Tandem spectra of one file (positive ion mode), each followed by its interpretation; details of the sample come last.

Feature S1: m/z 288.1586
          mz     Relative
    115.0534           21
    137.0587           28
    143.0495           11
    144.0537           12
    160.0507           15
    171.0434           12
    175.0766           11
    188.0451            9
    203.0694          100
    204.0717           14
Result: Composition C17H22NO3+; not identified further. Class: Phenols. (p = 1.00). Retention time: 385 s.
Assigned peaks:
  115.0534 C9H7+ (loss of C8H15NO3)
  137.0587 C8H9O2+ (loss of C9H13NO)
  143.0495 C10H7O+ (loss of C7H15NO2)
  160.0507 C10H8O2+•
  171.0434 C11H7O2+ (loss of C6H15NO)
  203.0694 C12H11O3+ (loss of C5H11N)

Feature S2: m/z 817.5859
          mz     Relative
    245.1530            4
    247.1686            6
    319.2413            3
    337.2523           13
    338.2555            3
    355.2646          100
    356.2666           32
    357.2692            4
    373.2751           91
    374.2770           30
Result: Composition C48H81O10+; not identified further. Class: Steroids and steroid derivatives. (p = 1.00). Retention time: 388 s.
Possible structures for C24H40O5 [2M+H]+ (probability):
  cholic acid, CC(CCC(=O)O)C1CCC2C3C(O)CC4CC(O)CCC4(C)C3CC(O)C12C: 0.30
  none of these: 0.70
Assigned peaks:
  247.1686 C16H23O2+
  337.2523 C24H33O+
  355.2646 C24H35O2+
  373.2751 C24H37O3+

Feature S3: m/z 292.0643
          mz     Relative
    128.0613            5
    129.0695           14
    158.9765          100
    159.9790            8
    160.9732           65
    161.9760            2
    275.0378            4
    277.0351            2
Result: Composition C16H16Cl2N+; not identified further. (p = 0.99). Retention time: 374 s.
Assigned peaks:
  129.0695 C10H9+ (loss of C6H7Cl2N)
  158.9765 C7H5Cl2+ (loss of C9H11N)

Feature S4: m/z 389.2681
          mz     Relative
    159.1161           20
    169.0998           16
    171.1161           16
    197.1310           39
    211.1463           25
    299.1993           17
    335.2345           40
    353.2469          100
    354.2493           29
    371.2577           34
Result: Composition C24H37O4+; not identified further. Class: Steroids and steroid derivatives. (p = 1.00). Retention time: 347 s.
Assigned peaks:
  159.1161 C12H15+
  169.0998 C13H13+
  171.1161 C13H15+
  197.1310 C15H17+ (loss of C9H20O4)
  211.1463 C16H19+ (loss of C8H18O4)
  299.1993 C20H27O2+ (loss of C4H10O2)
  335.2345 C24H31O+ (loss of 3 H2O)
  353.2469 C24H33O2+ (loss of 2 H2O)
  371.2577 C24H35O3+ (loss of H2O)

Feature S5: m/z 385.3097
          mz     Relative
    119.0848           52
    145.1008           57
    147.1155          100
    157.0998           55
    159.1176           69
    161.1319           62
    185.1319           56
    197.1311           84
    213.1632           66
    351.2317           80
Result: Composition C26H41O2+; not identified further. Class: Steroids and steroid derivatives. (p = 1.00). Retention time: 414 s.
Assigned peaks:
  119.0848 C9H11+
  145.1008 C11H13+
  147.1155 C11H15+
  157.0998 C12H13+
  161.1319 C12H17+
  185.1319 C14H17+
  197.1311 C15H17+ (loss of C11H24O2)
  213.1632 C16H21+ (loss of C10H20O2)

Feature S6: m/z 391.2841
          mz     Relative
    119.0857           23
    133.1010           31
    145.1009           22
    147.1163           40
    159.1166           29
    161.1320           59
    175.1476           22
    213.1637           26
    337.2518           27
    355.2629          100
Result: Ion C24H39O4+, likely [M+H]+ of C24H38O4; structure open. Class: Steroids and steroid derivatives. (p = 0.79). Retention time: 387 s.
Possible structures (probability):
  CC(CCC(=O)O)C1CCC2C3CC(=O)C4CC(O)CCC4(C)C3CCC12C as [M+H]+: 0.16
  3beta,7beta-Dihydroxychol-5-en-24-oic Acid, CC(CCC(=O)O)C1CCC2C3C(O)C=C4CC(O)CCC4(C)C3CCC12C as [M+H]+: 0.06
  Muricholic acid, CC(CCC(=O)O)C1CCC2C3C(O)C(O)C4CC(O)CCC4(C)C3CCC12C as [M+H-H2O]+: 0.04
  12alpha-hydroxy-3-oxo-5beta-cholan-24-oate, CC(CCC(=O)O)C1CCC2C3CCC4CC(=O)CCC4(C)C3CC(O)C12C as [M+H]+: 0.04
  none of these: 0.70
Assigned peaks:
  119.0857 C9H11+
  133.1010 C10H13+
  145.1009 C11H13+
  147.1163 C11H15+
  159.1166 C12H15+
  161.1320 C12H17+
  175.1476 C13H19+
  213.1637 C16H21+ (loss of C8H18O4)
  337.2518 C24H33O+ (loss of 3 H2O)
  355.2629 C24H35O2+ (loss of 2 H2O)

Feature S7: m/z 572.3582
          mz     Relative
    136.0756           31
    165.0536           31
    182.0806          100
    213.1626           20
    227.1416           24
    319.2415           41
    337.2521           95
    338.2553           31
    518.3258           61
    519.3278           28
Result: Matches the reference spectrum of Tyr-CA. Formula C33H49NO7, ion [M+H]+, structure CC(CCC(=O)NC(Cc1ccc(O)cc1)C(=O)O)C1CCC2C3C(O)CC4CC(O)CCC4(C)C3CC(O)C12C. Retention time: 409 s.
Assigned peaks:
  136.0756 C8H10NO+ tyrosine immonium
  165.0536 C9H9O3+
  182.0806 C9H12NO3+
  213.1626 C16H21+
  227.1416 C16H19O+
  319.2415 C24H31+
  337.2521 C24H33O+
  518.3258 C33H44NO4+ (loss of 3 H2O)

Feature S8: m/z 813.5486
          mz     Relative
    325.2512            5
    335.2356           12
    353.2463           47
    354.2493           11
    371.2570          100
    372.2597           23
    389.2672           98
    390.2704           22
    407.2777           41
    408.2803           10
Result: Composition C48H77O10+; not identified further. Class: Steroids and steroid derivatives. (p = 1.00). Retention time: 367 s.
Assigned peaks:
  325.2512 C23H33O+
  335.2356 C24H31O+
  353.2463 C24H33O2+
  371.2570 C24H35O3+
  389.2672 C24H37O4+
  407.2777 C24H39O5+

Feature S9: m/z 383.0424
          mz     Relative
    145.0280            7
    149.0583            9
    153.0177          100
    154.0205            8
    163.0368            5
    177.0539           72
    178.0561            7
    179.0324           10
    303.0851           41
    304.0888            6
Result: Ion C16H15O9S+, likely [M+H]+ of C16H14O9S; structure open. (p = 0.98). Retention time: 300 s.
Possible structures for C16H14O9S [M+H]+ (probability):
  Hesperetin 7-sulfate, COc1ccc(C2CC(=O)c3c(O)cc(OS(=O)(=O)O)cc3O2)cc1O: 0.09
  COc1cc(C2CC(=O)c3c(O)cc(OS(=O)(=O)O)cc3O2)ccc1O: 0.04
  none of these: 0.87
Assigned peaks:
  145.0280 C9H5O2+
  149.0583 C9H9O2+
  153.0177 C7H5O4+
  177.0539 C10H9O3+
  179.0324 C9H7O4+
  303.0851 C16H15O6+ (loss of SO3)

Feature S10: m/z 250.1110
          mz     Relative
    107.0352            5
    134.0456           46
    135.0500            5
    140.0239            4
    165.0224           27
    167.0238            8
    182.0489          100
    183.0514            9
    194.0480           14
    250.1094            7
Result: Ion C11H16N5S+, likely [M+H]+ of C11H15N5S; structure open. Class: Imidazopyrimidines. (p = 0.96). Retention time: 344 s.
Possible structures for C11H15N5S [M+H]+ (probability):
  N-(3-methylbut-2-enyl)-2-methylsulfanyl-7H-purin-6-amine, CSc1nc(NCC=C(C)C)c2[nH]cnc2n1: 0.34
  none of these: 0.66
Assigned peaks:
  107.0352 C4H3N4+ (loss of C7H13NS)
  134.0456 C5H4N5+ (loss of C6H12S)
  165.0224 C6H5N4S+ (loss of C5H11N)
  182.0489 C6H8N5S+ (loss of C5H8)
  194.0480 C7H8N5S+ (loss of C4H8)
  250.1094 C11H16N5S+ (precursor)

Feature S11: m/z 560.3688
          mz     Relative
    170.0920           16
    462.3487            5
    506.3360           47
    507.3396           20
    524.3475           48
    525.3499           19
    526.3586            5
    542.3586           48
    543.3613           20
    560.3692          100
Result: Ion C31H50N3O6+, likely [M+H]+ of C31H49N3O6; structure open. Class: Steroids and steroid derivatives. (p = 0.95). Retention time: 341 s.
Possible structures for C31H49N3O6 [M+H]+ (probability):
  CC(CCC(=O)NC(Cc1cncn1C)C(=O)O)C1CCC2C3C(O)CC4CC(O)CCC4(C)C3CC(O)C12C (in silico): 0.22
  none of these: 0.78
Assigned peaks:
  170.0920 C7H12N3O2+
  462.3487 C30H44N3O+ (loss of CH6O5)
  506.3360 C31H44N3O3+ (loss of 3 H2O)
  524.3475 C31H46N3O4+ (loss of 2 H2O)
  542.3586 C31H48N3O5+ (loss of H2O)
  560.3692 C31H50N3O6+ (precursor)

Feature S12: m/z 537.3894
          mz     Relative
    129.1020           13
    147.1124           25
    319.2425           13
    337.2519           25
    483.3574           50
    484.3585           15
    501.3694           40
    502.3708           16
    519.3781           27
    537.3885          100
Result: [M+H]+ of Lys-CA (C30H52N2O6); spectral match. CC12CCC(O)CC1CC(O)C1C2CC(O)C2(C)C(C(C)CCC(=O)NC(CCCCN)C(=O)O)CCC12. Retention time: 339 s.
Assigned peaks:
  129.1020 C6H13N2O+
  147.1124 C6H15N2O2+
  483.3574 C30H47N2O3+ (loss of 3 H2O)
  501.3694 C30H49N2O4+ (loss of 2 H2O)
  519.3781 C30H51N2O5+ (loss of H2O)
  537.3885 C30H53N2O6+ (precursor)

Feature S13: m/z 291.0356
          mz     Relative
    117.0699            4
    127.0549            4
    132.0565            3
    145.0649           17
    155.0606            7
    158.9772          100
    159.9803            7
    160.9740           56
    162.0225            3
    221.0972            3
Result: Best formula C8H10ClF3N2O4 as [M+H]+; not identified further. Retention time: 332 s.
Assigned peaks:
  117.0699 C6H10FO+ (loss of C2HClF2N2O3)
  145.0649 C7H10FO2+ (loss of CHClF2N2O2)
  155.0606 C7H8FN2O+ (loss of CH3ClF2O3)

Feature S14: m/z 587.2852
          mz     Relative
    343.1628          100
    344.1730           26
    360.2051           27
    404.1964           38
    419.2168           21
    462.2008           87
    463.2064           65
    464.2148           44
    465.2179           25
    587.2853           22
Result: Ion C33H39N4O6+, likely [M+H]+ of C33H38N4O6; structure open. Class: Tetrapyrroles and derivatives. (p = 0.96). Retention time: 377 s.
Possible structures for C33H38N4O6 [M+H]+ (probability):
  C=CC1=C(C)C(Cc2[nH]c(C=c3[nH]c(=CC4=NC(=O)C(C)C4=CC)c(C)c3CCC(=O)O)c(CCC(=O)O)c2C)NC1=O: 0.30
  none of these: 0.70
Assigned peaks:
  343.1628 C19H23N2O4+
  344.1730 C22H22N3O+
  360.2051 C23H26N3O+
  404.1964 C24H26N3O3+ (loss of C9H13NO3)
  419.2168 C22H31N2O6+ (loss of C11H8N2)
  462.2008 C26H28N3O5+ (loss of C7H11NO)
  463.2064 C26H29N3O5+•
  464.2148 C26H30N3O5+ (loss of C7H9NO)
  465.2179 C30H29N2O3+ (loss of C3H10N2O3)
  587.2853 C33H39N4O6+ (precursor)

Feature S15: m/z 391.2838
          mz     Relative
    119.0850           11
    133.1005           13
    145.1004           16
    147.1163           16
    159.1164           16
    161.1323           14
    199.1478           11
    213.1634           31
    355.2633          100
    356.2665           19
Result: Composition C24H39O4+; not identified further. Class: Steroids and steroid derivatives. (p = 1.00). Retention time: 427 s.
Assigned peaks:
  119.0850 C9H11+
  133.1005 C10H13+
  145.1004 C11H13+
  147.1163 C11H15+
  159.1164 C12H15+
  161.1323 C12H17+
  199.1478 C15H19+ (loss of C9H20O4)
  213.1634 C16H21+ (loss of C8H18O4)
  355.2633 C24H35O2+ (loss of 2 H2O)

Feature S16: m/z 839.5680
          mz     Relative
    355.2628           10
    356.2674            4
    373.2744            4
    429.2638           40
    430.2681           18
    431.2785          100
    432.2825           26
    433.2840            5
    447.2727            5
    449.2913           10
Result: Composition C48H80NaO10+; not identified further. Class: Steroids and steroid derivatives. (p = 1.00). Retention time: 391 s.
Assigned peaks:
  355.2628 C24H35O2+
  373.2744 C24H37O3+
  429.2638 C26H37O5+
  449.2913 C26H41O6+

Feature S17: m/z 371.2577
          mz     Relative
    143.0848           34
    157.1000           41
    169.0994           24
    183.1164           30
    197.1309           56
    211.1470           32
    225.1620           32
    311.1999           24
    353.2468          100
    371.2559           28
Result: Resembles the [M+H-2H2O]+ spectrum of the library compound (CC(CCC(=O)O)C1CCC2(O)C3C(O)CC4CC(O)CCC4(C)C3CCC12C, m/z 373.2737); the precursor differs by -H2. 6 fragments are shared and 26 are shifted. Ion formula C24H35O3+. The formula is firmer than the structure. Retention time: 347 s.
Assigned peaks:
  143.0848 C11H11+
  157.1000 C12H13+
  183.1164 C14H15+ (loss of C10H20O3)
  197.1309 C15H17+ (loss of C9H18O3)
  211.1470 C16H19+ (loss of C8H16O3)
  225.1620 C17H21+ (loss of C7H14O3)
  311.1999 C21H27O2+ (loss of C3H8O)
  353.2468 C24H33O2+ (loss of H2O)
  371.2559 C24H35O3+ (precursor)

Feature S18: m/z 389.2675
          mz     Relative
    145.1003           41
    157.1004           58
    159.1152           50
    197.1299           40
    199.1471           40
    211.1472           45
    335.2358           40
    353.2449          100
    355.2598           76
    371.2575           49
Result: Composition C24H37O4+; not identified further. Class: Steroids and steroid derivatives. (p = 1.00). Retention time: 366 s.
Assigned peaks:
  145.1003 C11H13+
  157.1004 C12H13+
  199.1471 C15H19+ (loss of C9H18O4)
  211.1472 C16H19+ (loss of C8H18O4)
  335.2358 C24H31O+ (loss of 3 H2O)
  353.2449 C24H33O2+ (loss of 2 H2O)
  371.2575 C24H35O3+ (loss of H2O)

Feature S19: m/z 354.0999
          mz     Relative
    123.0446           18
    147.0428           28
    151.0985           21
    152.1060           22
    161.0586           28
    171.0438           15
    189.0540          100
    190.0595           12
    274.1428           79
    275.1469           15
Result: Ion C16H20NO6S+, likely [M+H]+ of C16H19NO6S; structure open. (p = 0.97). Retention time: 320 s.
Possible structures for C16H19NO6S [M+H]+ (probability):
  O=C(C=CC=Cc1ccc(O)c(OS(=O)(=O)O)c1)N1CCCCC1 (in silico): 0.08
  O=C(C=CC=Cc1ccc(OS(=O)(=O)O)c(O)c1)N1CCCCC1 (in silico): 0.07
  none of these: 0.85
Assigned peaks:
  123.0446 C7H7O2+
  147.0428 C9H7O2+
  151.0985 C9H13NO+•
  152.1060 C9H14NO+
  161.0586 C10H9O2+ (loss of C6H11NO4S)
  171.0438 C11H7O2+ (loss of C5H13NO4S)
  189.0540 C11H9O3+ (loss of C5H11NO3S)
  274.1428 C16H20NO3+ (loss of SO3)

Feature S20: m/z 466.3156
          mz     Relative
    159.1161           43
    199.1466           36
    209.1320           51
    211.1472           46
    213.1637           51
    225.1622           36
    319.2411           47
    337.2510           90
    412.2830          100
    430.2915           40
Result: C26H43NO6, [M+H]+: glycocholic acid or an isomer (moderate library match). CC(CCC(=O)NCC(=O)O)C1CCC2C3C(O)CC4CC(O)CCC4(C)C3CC(O)C12C Ambiguous: glycohyocholic acid (CC(CCC(=O)NCC(=O)O)C1CCC2C3C(O)C(O)C4CC(O)CCC4(C)C3CCC12C) fits too. Compound class: Lipids and lipid-like molecules / Steroids and steroid derivatives. Retention time: 382 s.
Assigned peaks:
  159.1161 C12H15+
  199.1466 C15H19+
  209.1320 C16H17+
  211.1472 C16H19+
  213.1637 C16H21+
  225.1622 C17H21+
  319.2411 C24H31+ (loss of C2H13NO6)
  337.2510 C24H33O+ (loss of C2H11NO5)
  412.2830 C26H38NO3+ (loss of 3 H2O)

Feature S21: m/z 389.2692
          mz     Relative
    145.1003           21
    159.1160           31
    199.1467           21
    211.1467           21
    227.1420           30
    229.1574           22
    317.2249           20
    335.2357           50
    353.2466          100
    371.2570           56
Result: Composition C24H37O4+; not identified further. Class: Steroids and steroid derivatives. (p = 1.00). Retention time: 369 s.
Assigned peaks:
  145.1003 C11H13+
  159.1160 C12H15+
  199.1467 C15H19+ (loss of C9H18O4)
  211.1467 C16H19+ (loss of C8H18O4)
  227.1420 C16H19O+ (loss of C8H18O3)
  229.1574 C16H21O+ (loss of C8H16O3)
  317.2249 C24H29+ (loss of H8O4)
  335.2357 C24H31O+ (loss of 3 H2O)
  353.2466 C24H33O2+ (loss of 2 H2O)
  371.2570 C24H35O3+ (loss of H2O)

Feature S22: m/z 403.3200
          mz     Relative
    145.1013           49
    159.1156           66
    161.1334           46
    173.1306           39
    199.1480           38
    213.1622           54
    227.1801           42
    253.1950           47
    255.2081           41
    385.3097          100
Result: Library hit: CC(CCC(O)CCO)C1CCC2C3C(O)CC4CC(O)CCC4(C)C3CC(O)C12C; C26H46O5; [M+H-2H2O]+. (Lipids and lipid-like molecules > Steroids and steroid derivatives). Retention time: 414 s.
Assigned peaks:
  145.1013 C11H13+
  159.1156 C12H15+
  199.1480 C15H19+
  213.1622 C16H21+ (loss of C10H22O3)
  227.1801 C17H23+ (loss of C9H20O3)
  385.3097 C26H41O2+ (loss of H2O)

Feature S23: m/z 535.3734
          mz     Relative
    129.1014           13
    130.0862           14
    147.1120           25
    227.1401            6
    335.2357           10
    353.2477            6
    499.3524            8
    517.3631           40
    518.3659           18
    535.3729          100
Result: Ion C30H51N2O6+, likely [M+H]+ of C30H50N2O6; structure open. Class: Steroids and steroid derivatives. (p = 0.91). Retention time: 312 s.
Possible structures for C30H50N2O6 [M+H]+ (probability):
  CC(CCC(=O)NC(CCCCN)C(=O)O)C1CCC2C3C(=O)CC4CC(O)CCC4(C)C3CC(O)C12C (in silico): 0.18
  none of these: 0.82
Assigned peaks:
  129.1014 C6H13N2O+
  130.0862 C6H12NO2+
  147.1120 C6H15N2O2+
  499.3524 C30H47N2O4+ (loss of 2 H2O)
  517.3631 C30H49N2O5+ (loss of H2O)
  535.3729 C30H51N2O6+ (precursor)

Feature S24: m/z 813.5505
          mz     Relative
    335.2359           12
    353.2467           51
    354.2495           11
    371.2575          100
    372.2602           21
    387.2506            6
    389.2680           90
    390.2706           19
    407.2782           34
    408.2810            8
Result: Composition C48H77O10+; not identified further. Class: Steroids and steroid derivatives. (p = 1.00). Retention time: 369 s.
Assigned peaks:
  335.2359 C24H31O+
  353.2467 C24H33O2+
  371.2575 C24H35O3+
  387.2506 C24H35O4+
  389.2680 C24H37O4+
  407.2782 C24H39O5+

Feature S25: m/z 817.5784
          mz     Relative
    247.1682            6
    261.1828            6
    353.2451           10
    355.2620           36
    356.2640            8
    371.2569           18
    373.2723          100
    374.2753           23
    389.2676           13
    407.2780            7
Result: Composition C48H81O10+; not identified further. (p = 1.00). Retention time: 374 s.
Possible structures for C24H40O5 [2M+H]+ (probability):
  Muricholic acid, CC(CCC(=O)O)C1CCC2C3C(O)C(O)C4CC(O)CCC4(C)C3CCC12C: 0.30
  3beta,5alpha,6beta-Trihydroxycholan-24-oic Acid, CC(CCC(=O)O)C1CCC2C3CC(O)C4(O)CC(O)CCC4(C)C3CCC12C: 0.04
  1beta,3alpha,7alpha-Trihydroxy-5beta-cholan-24-oic Acid, CC(CCC(=O)O)C1CCC2C3C(O)CC4CC(O)CC(O)C4(C)C3CCC12C: 0.03
  none of these: 0.63
Assigned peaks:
  247.1682 C16H23O2+
  261.1828 C17H25O2+
  353.2451 C24H33O2+
  355.2620 C24H35O2+
  371.2569 C24H35O3+
  373.2723 C24H37O3+
  389.2676 C24H37O4+
  407.2780 C24H39O5+

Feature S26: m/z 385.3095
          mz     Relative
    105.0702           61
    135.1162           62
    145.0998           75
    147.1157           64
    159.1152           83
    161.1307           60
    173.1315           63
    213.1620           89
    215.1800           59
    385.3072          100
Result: Composition C26H41O2+; not identified further. Class: Steroids and steroid derivatives. (p = 1.00). Retention time: 412 s.
Assigned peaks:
  105.0702 C8H9+
  135.1162 C10H15+
  145.0998 C11H13+
  147.1157 C11H15+
  173.1315 C13H17+
  213.1620 C16H21+ (loss of C10H20O2)
  215.1800 C16H23+ (loss of C10H18O2)
  385.3072 C26H41O2+ (precursor)

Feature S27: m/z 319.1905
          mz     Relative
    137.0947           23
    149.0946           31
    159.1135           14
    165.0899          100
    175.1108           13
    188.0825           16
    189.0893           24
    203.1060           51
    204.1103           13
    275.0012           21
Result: Ion C19H27O4+, likely [M+H]+ of C19H26O4; structure open. (p = 0.91). Retention time: 421 s.
Assigned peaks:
  137.0947 C9H13O+ (loss of C10H14O3)
  165.0899 C10H13O2+ (loss of C9H14O2)
  175.1108 C12H15O+ (loss of C7H12O3)
  188.0825 C12H12O2+•
  189.0893 C12H13O2+ (loss of C7H14O2)
  203.1060 C13H15O2+ (loss of C6H12O2)

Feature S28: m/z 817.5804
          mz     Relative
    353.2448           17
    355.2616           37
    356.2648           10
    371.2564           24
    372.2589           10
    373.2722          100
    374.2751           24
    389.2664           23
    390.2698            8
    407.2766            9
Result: Composition C48H81O10+; not identified further. Class: Steroids and steroid derivatives. (p = 1.00). Retention time: 375 s.
Possible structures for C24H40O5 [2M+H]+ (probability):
  cholic acid, CC(CCC(=O)O)C1CCC2C3C(O)CC4CC(O)CCC4(C)C3CC(O)C12C: 0.30
  1,3,12-Trihydroxycholan-24-oic acid, CC(CCC(=O)O)C1CCC2C3CCC4CC(O)CC(O)C4(C)C3CC(O)C12C: 0.04
  3alpha,11beta,12beta-Trihydroxy-5beta-cholan-24-oic Acid, CC(CCC(=O)O)C1CCC2C3CCC4CC(O)CCC4(C)C3C(O)C(O)C12C: 0.04
  6a,12a-Dihydroxylithocholic acid, CC(CCC(=O)O)C1CCC2C3CC(O)C4CC(O)CCC4(C)C3CC(O)C12C: 0.03
  3a,4b,12a-Trihydroxy-5b-cholanoic acid, CC(CCC(=O)O)C1CCC2C3CCC4C(O)C(O)CCC4(C)C3CC(O)C12C: 0.03
  none of these: 0.56
Assigned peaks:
  353.2448 C24H33O2+
  355.2616 C24H35O2+
  371.2564 C24H35O3+
  373.2722 C24H37O3+
  389.2664 C24H37O4+
  407.2766 C24H39O5+

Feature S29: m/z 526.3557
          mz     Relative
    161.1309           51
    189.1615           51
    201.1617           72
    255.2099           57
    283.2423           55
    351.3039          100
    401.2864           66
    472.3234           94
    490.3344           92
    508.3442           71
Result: Ion C29H52NO5S+, likely [M+H]+ of C29H51NO5S; structure open. Class: Steroids and steroid derivatives. (p = 0.95). Retention time: 416 s.
Assigned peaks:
  255.2099 C19H27+
  283.2423 C21H31+
  351.3039 C26H39+ (loss of C3H13NO5S)
  401.2864 C26H41OS+ (loss of C3H11NO4)
  472.3234 C29H46NO2S+ (loss of 3 H2O)
  490.3344 C29H48NO3S+ (loss of 2 H2O)
  508.3442 C29H50NO4S+ (loss of H2O)

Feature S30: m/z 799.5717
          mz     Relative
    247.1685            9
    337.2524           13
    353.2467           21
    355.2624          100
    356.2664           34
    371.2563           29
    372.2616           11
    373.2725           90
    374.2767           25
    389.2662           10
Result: Composition C48H79O9+; not identified further. This ion alone may not settle the call. (p = 0.95). Retention time: 386 s.
Assigned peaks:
  247.1685 C16H23O2+
  337.2524 C24H33O+
  353.2467 C24H33O2+
  355.2624 C24H35O2+
  371.2563 C24H35O3+
  373.2725 C24H37O3+
  389.2662 C24H37O4+

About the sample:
Listed for the study as a whole: Homo sapiens, Rattus norvegicus
Instrument: maXis
Preparation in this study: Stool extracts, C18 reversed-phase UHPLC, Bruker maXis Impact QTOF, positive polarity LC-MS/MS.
Material: stool
Method: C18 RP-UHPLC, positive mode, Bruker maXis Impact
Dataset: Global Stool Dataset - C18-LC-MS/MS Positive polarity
Keywords: Stool
Repository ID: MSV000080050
